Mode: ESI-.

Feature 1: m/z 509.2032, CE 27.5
moz=59.0138 intensity=37
moz=135.0451 intensity=51 assignment=C8H7O2-
moz=180.0797 intensity=78
moz=181.0877 intensity=61 assignment=C10H13O3-
moz=193.0873 intensity=40 assignment=C11H13O3-
moz=194.0584 intensity=45
moz=195.0669 intensity=36
moz=209.0819 intensity=45 assignment=C11H13O4-
moz=314.1168 intensity=62
moz=317.1396 intensity=537 assignment=C18H21O5-
moz=329.1399 intensity=262 assignment=C19H21O5-
moz=347.1503 intensity=999 assignment=C19H23O6-
moz=509.2032 intensity=596 assignment=precursor
ID: Likely formula C25H34O11 ([M-H]-, ion C25H33O11-).

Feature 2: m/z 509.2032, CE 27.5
moz=59.0139 intensity=186 assignment=C2H3O2-
moz=61.9882 intensity=41
moz=71.0138 intensity=107 assignment=C3H3O2-
moz=87.0085 intensity=38 assignment=C3H3O3-
moz=89.0244 intensity=102 assignment=C3H5O3-
moz=101.0242 intensity=65 assignment=C4H5O3-
moz=113.0241 intensity=41 assignment=C5H5O3-
moz=119.0346 intensity=40 assignment=C4H7O4-
moz=121.0295 intensity=168 assignment=C7H5O2-
moz=122.0374 intensity=85
moz=149.0607 intensity=40 assignment=C9H9O2-
moz=162.0683 intensity=41
moz=165.0555 intensity=130 assignment=C9H9O3-
moz=317.1393 intensity=176 assignment=C18H21O5-
moz=329.1442 intensity=75
moz=329.1691 intensity=72
moz=347.1499 intensity=858 assignment=C19H23O6-
moz=347.1864 intensity=71 assignment=C20H27O5-
moz=479.1925 intensity=113 assignment=C24H31O10-
moz=491.1898 intensity=51
moz=509.2014 intensity=999 assignment=precursor
ID: Likely formula C25H34O11 ([M-H]-, ion C25H33O11-).
Structure candidates for C25H34O11 [M-H]-, most likely first: COc1cc(CC(COC2OC(CO)C(O)C(O)C2O)C(CO)Cc2ccc(O)c(O)c2)ccc1O (in silico): 0.08; COc1cc(CC(CO)C(COC2OC(CO)C(O)C(O)C2O)Cc2ccc(O)c(O)c2)ccc1O (in silico): 0.06; none of these: 0.86

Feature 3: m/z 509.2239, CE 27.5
moz=59.0139 intensity=273 assignment=C2H3O2-
moz=71.0138 intensity=113 assignment=C3H3O2-
moz=85.0295 intensity=30 assignment=C4H5O2-
moz=89.0244 intensity=330 assignment=C3H5O3-
moz=101.0244 intensity=169 assignment=C4H5O3-
moz=113.0244 intensity=94 assignment=C5H5O3-
moz=119.0350 intensity=139 assignment=C4H7O4-
moz=125.0242 intensity=34 assignment=C6H5O3-
moz=137.0973 intensity=186 assignment=C9H13O-
moz=152.0111 intensity=28
moz=155.1078 intensity=328 assignment=C9H15O2-
moz=161.0458 intensity=15 assignment=C6H9O5-
moz=165.0767 intensity=275 assignment=C6H13O5-
moz=167.0710 intensity=99 assignment=C9H11O3-
moz=169.1235 intensity=19 assignment=C10H17O2-
moz=179.0562 intensity=15 assignment=C6H11O6-
moz=199.0980 intensity=121 assignment=C10H15O4-
moz=223.0975 intensity=58 assignment=C12H15O4-
moz=327.1296 intensity=82 assignment=C12H23O10-
moz=347.0773 intensity=53
moz=347.1506 intensity=33 assignment=C19H23O6-
moz=509.2240 intensity=999 assignment=precursor
ID: Likely formula C22H38O13 ([M-H]-, ion C22H37O13-).

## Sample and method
Organism listed for the study: Taxus wallichiana var. chinensis
Acquired on: Q Exactive
Data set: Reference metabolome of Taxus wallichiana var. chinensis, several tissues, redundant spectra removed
